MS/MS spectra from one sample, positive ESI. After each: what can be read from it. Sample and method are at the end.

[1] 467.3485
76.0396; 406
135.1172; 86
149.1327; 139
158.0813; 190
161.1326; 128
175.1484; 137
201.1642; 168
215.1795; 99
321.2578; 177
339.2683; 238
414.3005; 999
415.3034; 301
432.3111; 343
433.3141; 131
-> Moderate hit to Glycoursodeoxycholic acid, CC(CCC(=O)NCC(=O)O)C1CCC2C3C(O)CC4CC(O)CCC4(C)C3CCC12C; C26H43NO5 as [M+NH4]+. The formula is firmer than the structure. Compound class: Lipids and lipid-like molecules > Steroids and steroid derivatives. RT 4.3 min.

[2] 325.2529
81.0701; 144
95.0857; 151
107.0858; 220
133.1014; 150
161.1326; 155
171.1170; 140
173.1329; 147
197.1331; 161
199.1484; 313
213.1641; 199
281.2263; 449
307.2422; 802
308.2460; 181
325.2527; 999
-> The ion is C23H33O+. (p = 0.95). RT 4.4 min.

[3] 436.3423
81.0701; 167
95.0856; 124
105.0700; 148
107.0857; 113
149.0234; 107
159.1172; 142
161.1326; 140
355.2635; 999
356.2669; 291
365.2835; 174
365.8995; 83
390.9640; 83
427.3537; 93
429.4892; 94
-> The ion is C26H46NO4+. Class: Steroids and steroid derivatives. (p = 0.95). RT 4.8 min.

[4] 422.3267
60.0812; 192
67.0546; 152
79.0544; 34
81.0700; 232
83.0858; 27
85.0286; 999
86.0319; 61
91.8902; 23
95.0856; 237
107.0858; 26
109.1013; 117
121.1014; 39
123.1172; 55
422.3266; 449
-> The ion is C25H44NO4+. Class: Fatty Acyls. (p = 1.00). RT 5.0 min.

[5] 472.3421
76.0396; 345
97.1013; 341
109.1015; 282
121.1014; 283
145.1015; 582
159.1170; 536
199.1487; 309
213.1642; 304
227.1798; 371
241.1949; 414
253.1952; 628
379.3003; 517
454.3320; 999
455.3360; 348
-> The ion is C29H46NO4+. Class: Steroids and steroid derivatives. (p = 0.99). RT 4.6 min.

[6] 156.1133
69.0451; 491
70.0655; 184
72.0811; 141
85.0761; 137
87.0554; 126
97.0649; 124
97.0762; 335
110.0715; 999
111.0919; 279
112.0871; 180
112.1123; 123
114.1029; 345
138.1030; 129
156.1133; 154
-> Likely formula C7H13N3O ([M+H]+, ion C7H14N3O+). (p = 0.84). RT 7.7 min.

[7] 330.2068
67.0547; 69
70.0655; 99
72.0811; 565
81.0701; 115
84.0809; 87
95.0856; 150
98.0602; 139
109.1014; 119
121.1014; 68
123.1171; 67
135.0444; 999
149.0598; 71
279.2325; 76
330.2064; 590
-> Likely formula C20H27NO3 ([M+H]+, ion C20H28NO3+). Class: Benzodioxoles. (p = 0.96). RT 5.3 min.
Ranked candidates for C20H27NO3 [M+H]+: Piperamide-C9:1, O=C(CCCCCCC=Cc1ccc2c(c1)OCO2)N1CCCC1 47% | CC(C)CNC(=O)C=CCCCC=CCc1ccc2c(c1)OCO2 3% | none of these 50%

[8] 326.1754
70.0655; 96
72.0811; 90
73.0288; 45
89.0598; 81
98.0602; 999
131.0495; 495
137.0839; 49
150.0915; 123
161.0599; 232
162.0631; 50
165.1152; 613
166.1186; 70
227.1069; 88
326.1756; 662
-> The ion is C20H24NO3+. Class: Benzodioxoles. (p = 1.00). RT 5.1 min.

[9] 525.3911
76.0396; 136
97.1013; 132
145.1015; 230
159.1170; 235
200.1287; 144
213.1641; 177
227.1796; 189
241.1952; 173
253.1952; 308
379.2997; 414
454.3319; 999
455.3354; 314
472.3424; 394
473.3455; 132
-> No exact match. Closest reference: trihydroxycholestanoic acid, CC(CCCC(C)C1CCC2C3C(O)CC4CC(O)CCC4(C)C3CC(O)C12C)C(=O)O ([M+NH4]+ 468.3684), shifted by +57.0215 (+C2H3NO). That gives C29H49NO6 ([M+NH4]+). Treat the relationship as a lead only. RT 4.5 min.

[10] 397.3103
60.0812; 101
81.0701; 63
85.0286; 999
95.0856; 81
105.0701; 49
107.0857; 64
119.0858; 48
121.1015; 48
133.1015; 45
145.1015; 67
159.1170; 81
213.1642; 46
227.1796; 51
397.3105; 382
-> The ion is C27H41O2+. (p = 0.91). RT 5.0 min.

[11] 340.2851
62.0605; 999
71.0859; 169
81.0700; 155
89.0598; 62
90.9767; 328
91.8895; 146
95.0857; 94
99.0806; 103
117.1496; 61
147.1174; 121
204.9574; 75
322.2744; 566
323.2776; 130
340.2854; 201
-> Likely formula C20H37NO3 ([M+H]+, ion C20H38NO3+). Class: Organonitrogen compounds. (p = 0.95). RT 5.1 min.

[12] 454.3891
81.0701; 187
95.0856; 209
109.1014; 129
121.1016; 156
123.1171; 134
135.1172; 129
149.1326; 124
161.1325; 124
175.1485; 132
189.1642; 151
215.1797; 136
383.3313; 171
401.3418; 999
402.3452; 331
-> Likely formula C27H48O4 ([M+NH4]+, ion C27H52NO4+). Class: Steroids and steroid derivatives. (p = 0.97). RT 4.9 min.

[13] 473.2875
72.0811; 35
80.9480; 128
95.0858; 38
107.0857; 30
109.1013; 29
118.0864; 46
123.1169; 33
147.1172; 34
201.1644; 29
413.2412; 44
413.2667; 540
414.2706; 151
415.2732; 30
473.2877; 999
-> Likely formula C26H42O6 ([M+Na]+, ion C26H42NaO6+). (p = 0.93). RT 4.9 min.

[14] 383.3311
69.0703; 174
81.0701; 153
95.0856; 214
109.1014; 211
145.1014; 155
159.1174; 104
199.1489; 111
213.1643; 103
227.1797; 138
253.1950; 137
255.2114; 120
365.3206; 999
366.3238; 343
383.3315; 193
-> The ion is C27H43O+. Class: Steroids and steroid derivatives. (p = 1.00). RT 5.0 min.

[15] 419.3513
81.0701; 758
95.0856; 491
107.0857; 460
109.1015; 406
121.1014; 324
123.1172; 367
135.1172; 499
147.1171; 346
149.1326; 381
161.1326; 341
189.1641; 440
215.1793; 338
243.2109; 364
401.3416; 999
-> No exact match. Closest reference: 24(S)-hydroxycholesterol, CC(C)C(O)CCC(C)C1CCC2C3CC=C4CC(O)CCC4(C)C3CCC12C ([M+H-H2O]+ 385.3465), shifted by +34.0055 (+H2O2). That gives C27H47O3+. Suggests two hydroxyls across a double bond. The formula is firmer than the structure. RT 4.9 min.

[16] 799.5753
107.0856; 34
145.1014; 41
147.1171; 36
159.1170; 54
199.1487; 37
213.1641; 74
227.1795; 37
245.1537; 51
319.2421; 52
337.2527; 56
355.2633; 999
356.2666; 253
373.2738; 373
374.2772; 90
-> Not annotated. RT 4.3 min.

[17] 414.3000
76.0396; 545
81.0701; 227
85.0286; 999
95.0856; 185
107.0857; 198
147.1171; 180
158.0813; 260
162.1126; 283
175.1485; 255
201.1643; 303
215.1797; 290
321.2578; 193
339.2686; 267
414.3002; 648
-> The ion is C26H40NO3+. Class: Steroids and steroid derivatives. May be an in-source fragment. (p = 1.00). RT 4.4 min.

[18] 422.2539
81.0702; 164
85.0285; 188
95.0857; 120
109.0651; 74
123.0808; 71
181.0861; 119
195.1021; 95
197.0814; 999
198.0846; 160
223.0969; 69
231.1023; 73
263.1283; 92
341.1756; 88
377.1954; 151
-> The ion is C23H36NO6+. (p = 0.91). RT 5.0 min.

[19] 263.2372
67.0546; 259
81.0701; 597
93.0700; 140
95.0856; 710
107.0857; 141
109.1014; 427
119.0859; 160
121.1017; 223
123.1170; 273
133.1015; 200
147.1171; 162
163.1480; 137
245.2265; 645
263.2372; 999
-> The ion is C18H31O+. Class: Fatty Acyls. (p = 1.00). RT 5.6 min.

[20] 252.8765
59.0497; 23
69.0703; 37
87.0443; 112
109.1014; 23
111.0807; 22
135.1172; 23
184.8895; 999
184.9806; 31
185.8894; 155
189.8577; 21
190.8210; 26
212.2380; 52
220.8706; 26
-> No annotation. RT 6.8 min.

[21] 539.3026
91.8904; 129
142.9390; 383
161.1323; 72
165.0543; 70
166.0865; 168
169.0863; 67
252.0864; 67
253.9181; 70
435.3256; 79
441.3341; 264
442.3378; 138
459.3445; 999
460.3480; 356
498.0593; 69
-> Likely formula C27H48O7S ([M+Na]+, ion C27H48NaO7S+). Class: Steroids and steroid derivatives. Another ion of the same compound would help confirm this. (p = 0.92). RT 4.6 min.

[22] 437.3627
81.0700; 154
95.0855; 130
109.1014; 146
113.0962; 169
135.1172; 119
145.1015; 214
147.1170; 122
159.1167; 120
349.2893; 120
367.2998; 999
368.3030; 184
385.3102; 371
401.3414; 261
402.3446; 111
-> Likely formula C27H48O4 ([M+H]+, ion C27H49O4+). Class: Steroids and steroid derivatives. (p = 0.93). RT 4.9 min.

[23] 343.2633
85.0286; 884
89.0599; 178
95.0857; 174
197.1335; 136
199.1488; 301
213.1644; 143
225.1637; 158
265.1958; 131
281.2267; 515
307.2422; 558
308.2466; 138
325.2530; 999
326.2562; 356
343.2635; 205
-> Tentative composition C23H35O2+. (p = 0.70). RT 4.4 min.

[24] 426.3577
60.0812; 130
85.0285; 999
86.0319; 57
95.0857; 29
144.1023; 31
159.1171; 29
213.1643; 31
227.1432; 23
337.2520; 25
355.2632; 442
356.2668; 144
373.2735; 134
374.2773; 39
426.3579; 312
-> [M+H]+ of CAR 18:1, C25H47NO4 (rule-based lipid annotation). RT 5.4 min.

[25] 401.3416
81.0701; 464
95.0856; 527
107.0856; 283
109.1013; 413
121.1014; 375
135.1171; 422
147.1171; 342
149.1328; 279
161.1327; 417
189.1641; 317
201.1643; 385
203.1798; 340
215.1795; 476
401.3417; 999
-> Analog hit: 24(S)-hydroxycholesterol | CC(C)C(O)CCC(C)C1CCC2C3CC=C4CC(O)CCC4(C)C3CCC12C | [M+H-H2O]+ | delta +15.9949 | +O. Ion formula C27H45O2+. Suggests an extra oxygen (hydroxylated or oxidized form). The formula is firmer than the structure. Possibly an in-source product of scan 22. RT 4.9 min.

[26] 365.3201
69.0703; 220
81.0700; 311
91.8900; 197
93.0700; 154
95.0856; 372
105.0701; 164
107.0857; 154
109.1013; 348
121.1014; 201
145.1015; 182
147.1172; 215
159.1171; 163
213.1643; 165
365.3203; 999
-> The ion is C27H41+. Class: Steroids and steroid derivatives. (p = 0.99). RT 5.0 min.
Ranked candidates for C27H44O2 [M+H-2H2O]+: CC(C)=CCCC(C)C1CCC2C3C(O)C=C4CC(O)CCC4(C)C3CCC12C 9% | cholesta-5,7-dien-3beta,25-diol, CC(CCCC(C)(C)O)C1CCC2C3=CC=C4CC(O)CCC4(C)C3CCC21C 4% | none of these 87%

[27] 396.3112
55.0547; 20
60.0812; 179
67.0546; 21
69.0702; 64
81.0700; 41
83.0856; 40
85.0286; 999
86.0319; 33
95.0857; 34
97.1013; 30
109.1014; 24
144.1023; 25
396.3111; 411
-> The ion is C23H42NO4+. Class: Fatty Acyls. (p = 1.00). RT 4.8 min.

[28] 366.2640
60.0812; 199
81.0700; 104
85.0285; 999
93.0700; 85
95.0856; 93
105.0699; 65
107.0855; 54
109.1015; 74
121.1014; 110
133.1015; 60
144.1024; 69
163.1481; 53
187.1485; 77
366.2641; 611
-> The ion is C21H36NO4+. Class: Fatty Acyls. (p = 1.00). RT 4.2 min.

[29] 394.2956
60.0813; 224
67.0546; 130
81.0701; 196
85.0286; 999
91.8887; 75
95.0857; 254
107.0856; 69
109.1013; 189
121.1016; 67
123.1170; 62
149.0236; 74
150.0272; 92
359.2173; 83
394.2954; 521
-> The ion is C23H40NO4+. Class: Fatty Acyls. (p = 1.00). RT 4.6 min.

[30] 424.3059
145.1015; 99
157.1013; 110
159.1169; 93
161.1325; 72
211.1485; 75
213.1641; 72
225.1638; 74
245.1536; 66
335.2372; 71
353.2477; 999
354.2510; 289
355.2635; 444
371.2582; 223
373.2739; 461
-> The ion is C24H42NO5+. Class: Steroids and steroid derivatives. (p = 1.00). RT 4.2 min.

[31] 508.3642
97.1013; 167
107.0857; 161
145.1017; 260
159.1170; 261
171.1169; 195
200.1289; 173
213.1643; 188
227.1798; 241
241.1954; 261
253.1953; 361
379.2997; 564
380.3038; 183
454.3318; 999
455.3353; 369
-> Likely formula C29H49NO6 ([M+H]+, ion C29H50NO6+). Class: Steroids and steroid derivatives. (p = 0.96). RT 4.5 min.
Ranked candidates for C29H49NO6 [M+H]+: CC(CCCC(C)C1CCC2C3C(O)CC4CC(O)CCC4(C)C3CC(O)C12C)C(=O)NCC(=O)O (in silico) 12% | none of these 88%

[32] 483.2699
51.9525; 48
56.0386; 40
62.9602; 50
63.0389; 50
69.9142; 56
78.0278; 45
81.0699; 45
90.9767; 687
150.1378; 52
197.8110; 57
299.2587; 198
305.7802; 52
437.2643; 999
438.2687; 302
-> Unassigned. RT 5.0 min.

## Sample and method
Organism: Homo sapiens
Mass spectrometer: Q Exactive
Preparation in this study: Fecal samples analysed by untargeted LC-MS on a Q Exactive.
Clinical group: inflammatory bowel disease
Material: feces
Project: IBD Stool Samples Metabolomics
Accession: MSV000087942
